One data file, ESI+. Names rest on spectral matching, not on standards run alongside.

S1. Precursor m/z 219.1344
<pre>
219.1341   24 (C9H19N2O4+ precursor)
201.1242   6 (C9H17N2O3+)
173.1287   50 (C8H17N2O2+)
132.1021   55 (C6H14NO2+)
128.1072   5 (C7H14NO+)
87.0554   4 (C3H7N2O+)
86.0965   86 (C5H12N+)
69.0700   5 (C5H9+)
60.0447   100 (C2H6NO+)
</pre>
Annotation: Neutral formula C9H18N2O4 ([M+H]+); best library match Serylleucine, SMILES CC(C)CC(NC(=O)C(N)CO)C(=O)O. Stereochemistry is not determined. Eluted at 112 s.

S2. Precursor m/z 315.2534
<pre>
259.1907   51 (C14H27O4+ from *OC(=O)CCCCCCCCC(=O)OCCCC)
203.1280   100 (C10H19O4+)
157.1226   10 (C9H17O2+ from *CCCCC(=O)OCCCC)
139.1119   66 (C9H15O+)
121.1013   53 (C9H13+)
111.1169   12 (C8H15+)
97.1014   20 (C7H13+)
93.0699   29 (C7H9+)
83.0491   12 (C5H7O+)
81.0699   27 (C6H9+)
79.0544   16 (C6H7+)
69.0700   40 (C5H9+)
67.0544   13 (C5H7+)
55.0545   14 (C4H7+)
</pre>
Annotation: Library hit: Dibutyl sebacate; C18H34O4; [M+H]+; CCCCOC(=O)CCCCCCCCC(=O)OCCCC. Eluted at 112 s.

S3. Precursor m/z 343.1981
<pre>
343.1975   4 (C15H27N4O5+ precursor)
326.1703   6 (C15H24N3O5+)
325.1871   39 (C15H25N4O4+)
215.1391   8 (C10H19N2O3+)
209.0914   24 (C10H13N2O3+)
208.1085   14 (C10H14N3O2+)
181.0975   23 (C9H13N2O2+)
180.1133   16 (C9H14N3O+)
118.0864   28 (C5H12NO2+)
110.0713   9 (C5H8N3+)
84.0445   24 (C4H6NO+)
83.0604   30 (C4H7N2+)
72.0809   23 (C4H10N+)
70.0652   100 (C4H8N+)
</pre>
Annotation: Likely formula C15H26N4O5 ([M+H]+, ion C15H27N4O5+). Eluted at 113 s.
Structure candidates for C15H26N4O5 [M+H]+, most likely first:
  Gln-Pro-Val, CC(C)C(NC(=O)C1CCCN1C(=O)C(N)CCC(N)=O)C(=O)O (49%)
  none of these (51%)

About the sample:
Organism or sample type: Homo sapiens
MS platform: Q Exactive
Treatment: before Trikafta
Clinical group: cystic fibrosis
Data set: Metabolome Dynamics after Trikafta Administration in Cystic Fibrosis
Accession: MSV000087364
